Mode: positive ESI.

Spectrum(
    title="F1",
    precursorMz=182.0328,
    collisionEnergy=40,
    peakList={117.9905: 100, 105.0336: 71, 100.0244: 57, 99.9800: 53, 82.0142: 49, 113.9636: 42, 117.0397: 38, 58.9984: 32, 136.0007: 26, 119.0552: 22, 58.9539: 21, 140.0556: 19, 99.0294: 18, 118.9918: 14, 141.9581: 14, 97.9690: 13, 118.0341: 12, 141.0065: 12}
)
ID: Unassigned. RT = 5.9 min

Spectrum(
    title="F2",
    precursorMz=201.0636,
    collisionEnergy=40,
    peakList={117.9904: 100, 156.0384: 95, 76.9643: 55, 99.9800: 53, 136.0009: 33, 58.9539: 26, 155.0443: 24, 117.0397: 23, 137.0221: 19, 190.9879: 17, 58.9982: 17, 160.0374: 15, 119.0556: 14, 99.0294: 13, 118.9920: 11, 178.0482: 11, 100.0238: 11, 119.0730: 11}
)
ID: Not annotated. RT = 5.9 min

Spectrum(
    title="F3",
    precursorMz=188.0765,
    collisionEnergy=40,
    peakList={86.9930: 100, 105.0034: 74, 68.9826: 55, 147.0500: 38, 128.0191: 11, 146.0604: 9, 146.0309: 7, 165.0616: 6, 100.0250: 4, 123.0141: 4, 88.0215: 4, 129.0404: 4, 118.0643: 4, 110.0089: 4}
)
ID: Unassigned. RT = 5.9 min

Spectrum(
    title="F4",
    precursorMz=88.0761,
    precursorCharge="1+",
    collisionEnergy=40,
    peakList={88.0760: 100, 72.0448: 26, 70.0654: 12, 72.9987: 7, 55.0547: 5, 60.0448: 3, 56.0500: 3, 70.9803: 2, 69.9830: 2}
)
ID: Ion formula C4H10NO+; adduct and structure open. RT = 5.9 min.
Ranked candidates for C4H9NO [M+H]+: 34% Isobutyramide, CC(C)C(N)=O; 17% Dimethylacetamide, CC(=O)N(C)C; 13% Butyramide, CCCC(N)=O; 4% 2-amino-2-methylcyclopropan-1-ol, CC1(N)CC1O; 4% butanal oxime, CCCC=NO; 28% not listed
Peaks: 88.0760 C4H10NO+ (precursor); 72.0448 C3H6NO+; 70.0654 C4H8N+; 60.0448 C2H6NO+; 56.0500 C3H6N+

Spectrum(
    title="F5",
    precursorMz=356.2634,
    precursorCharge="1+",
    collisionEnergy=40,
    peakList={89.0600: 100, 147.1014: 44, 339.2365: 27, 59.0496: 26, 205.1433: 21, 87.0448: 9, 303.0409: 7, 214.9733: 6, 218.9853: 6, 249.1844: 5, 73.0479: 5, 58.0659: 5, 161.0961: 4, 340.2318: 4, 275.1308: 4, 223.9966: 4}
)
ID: Ion C16H38NO7+, likely [M+NH4]+ of C16H34O7; structure open. Class: Organooxygen compounds. RT = 5.9 min.
Ranked candidates for C16H34O7 [M+NH4]+: 11% CC(O)COC(C)COC(C)COC(C)COCCOCCO; 4% CC(CO)OCC(C)OCC(C)OCC(C)OCCOCCO (in silico); 85% not listed
Peaks: 161.0961 C11H13O+; 147.1014 C7H15O3+; 89.0600 C4H9O2+; 87.0448 C4H7O2+; 59.0496 C3H7O+

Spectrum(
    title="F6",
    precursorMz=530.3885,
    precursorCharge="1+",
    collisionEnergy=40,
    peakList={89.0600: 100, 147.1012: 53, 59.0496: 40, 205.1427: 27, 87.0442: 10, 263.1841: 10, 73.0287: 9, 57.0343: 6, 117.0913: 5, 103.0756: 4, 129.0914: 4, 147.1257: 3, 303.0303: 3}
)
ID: Ion C25H56NO10+, likely [M+NH4]+ of C25H52O10; structure open. RT = 5.9 min.
Ranked candidates for C25H52O10 [M+NH4]+: 8% CC(CO)OCC(C)OCC(C)OCC(C)OCC(C)OCC(C)OCC(C)OCCOCCO (in silico); 3% COCC(O)COC(C)COC(C)COC(C)COC(C)COC(C)COC(C)COC(C)CO; 89% not listed
Peaks: 205.1427 C10H21O4+; 147.1012 C7H15O3+; 117.0913 C6H13O2+; 89.0600 C4H9O2+; 87.0442 C4H7O2+; 73.0287 C3H5O2+; 59.0496 C3H7O+; 57.0343 C3H5O+

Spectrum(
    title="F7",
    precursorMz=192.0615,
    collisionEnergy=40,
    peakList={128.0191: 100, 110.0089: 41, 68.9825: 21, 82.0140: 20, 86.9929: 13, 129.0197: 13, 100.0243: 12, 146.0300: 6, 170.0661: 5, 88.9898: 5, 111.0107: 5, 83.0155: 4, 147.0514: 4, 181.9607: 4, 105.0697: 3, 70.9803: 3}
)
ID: No confident match or formula. RT = 5.9 min

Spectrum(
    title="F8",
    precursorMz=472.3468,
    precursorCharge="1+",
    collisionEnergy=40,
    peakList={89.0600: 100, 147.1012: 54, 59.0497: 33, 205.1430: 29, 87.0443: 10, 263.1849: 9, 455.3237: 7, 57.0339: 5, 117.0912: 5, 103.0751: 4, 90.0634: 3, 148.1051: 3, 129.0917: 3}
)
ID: Ion C22H50NO9+, likely [M+NH4]+ of C22H46O9; structure open. Class: Organooxygen compounds. RT = 5.9 min.
Peaks: 205.1430 C10H21O4+; 147.1012 C7H15O3+; 117.0912 C6H13O2+; 89.0600 C4H9O2+; 87.0443 C4H7O2+; 59.0497 C3H7O+; 57.0339 C3H5O+

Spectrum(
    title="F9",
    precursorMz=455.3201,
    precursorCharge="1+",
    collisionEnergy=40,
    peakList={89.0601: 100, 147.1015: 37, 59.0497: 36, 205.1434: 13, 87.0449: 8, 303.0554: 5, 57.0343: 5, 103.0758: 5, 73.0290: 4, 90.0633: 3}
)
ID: Level 3: related to the [M+H]+ ion of PPG (8), CC(O)COC(C)COC(C)COC(C)COC(C)COC(C)COC(C)COC(C)CO, with -C2H4 (-28.0313 Da). Ion C22H47O9+, neutral C22H46O9. The link is tentative. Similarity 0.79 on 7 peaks. RT = 5.9 min.
Peaks: 205.1434 C10H21O4+; 147.1015 C7H15O3+; 89.0601 C4H9O2+; 87.0449 C4H7O2+; 59.0497 C3H7O+; 57.0343 C3H5O+

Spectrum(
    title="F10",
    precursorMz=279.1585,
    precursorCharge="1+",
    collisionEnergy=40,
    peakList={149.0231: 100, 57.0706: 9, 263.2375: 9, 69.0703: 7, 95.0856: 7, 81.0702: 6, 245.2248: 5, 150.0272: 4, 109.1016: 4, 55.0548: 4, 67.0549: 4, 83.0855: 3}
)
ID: C16H22O4, [M+H]+: Dibutyl phthalate or an isomer (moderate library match). c1cccc(C(=O)OCCCC)c1C(=O)OCCCC. Belongs to Benzenoids > Benzene and substituted derivatives. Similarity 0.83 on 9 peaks. RT = 5.9 min.
Peaks: 149.0231 C8H5O3+; 109.1016 C8H13+; 95.0856 C7H11+; 81.0702 C6H9+; 69.0703 C5H9+; 67.0549 C5H7+; 57.0706 C4H9+; 55.0548 C4H7+

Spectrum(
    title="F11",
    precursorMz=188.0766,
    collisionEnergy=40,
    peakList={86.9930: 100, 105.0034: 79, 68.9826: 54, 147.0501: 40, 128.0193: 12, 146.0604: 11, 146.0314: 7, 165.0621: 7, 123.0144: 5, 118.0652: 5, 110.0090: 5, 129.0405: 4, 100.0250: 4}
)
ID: Not annotated. RT = 5.9 min

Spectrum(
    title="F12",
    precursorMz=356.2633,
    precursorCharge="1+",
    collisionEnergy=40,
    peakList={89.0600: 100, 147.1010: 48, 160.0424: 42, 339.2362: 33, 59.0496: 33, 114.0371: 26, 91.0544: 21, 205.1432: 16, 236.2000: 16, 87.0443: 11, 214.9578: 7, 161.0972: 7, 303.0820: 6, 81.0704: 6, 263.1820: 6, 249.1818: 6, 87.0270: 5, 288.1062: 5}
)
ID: Ion C16H38NO7+, likely [M+NH4]+ of C16H34O7; structure open. Class: Organooxygen compounds. RT = 5.9 min.
Ranked candidates for C16H34O7 [M+NH4]+: 21% CC(O)COC(C)COC(C)COC(C)COCCOCCO; 5% CC(CO)OCC(C)OCC(C)OCC(C)OCCOCCO (in silico); 3% OCCCOCCCOCCCOCCCOCCOCCO (in silico); 71% not listed
Peaks: 161.0972 C11H13O+; 147.1010 C7H15O3+; 91.0544 C7H7+; 89.0600 C4H9O2+; 87.0443 C4H7O2+; 81.0704 C6H9+; 59.0496 C3H7O+

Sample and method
Sample origin: Homo sapiens
Acquired on: Thermo Q Exactive HF-X Orbitrap
Strain: SNU-668 Erastin-resistant
Method: positive ion mode
Genotype: non-targeting control shRNA
Material: gastric cancer cells
This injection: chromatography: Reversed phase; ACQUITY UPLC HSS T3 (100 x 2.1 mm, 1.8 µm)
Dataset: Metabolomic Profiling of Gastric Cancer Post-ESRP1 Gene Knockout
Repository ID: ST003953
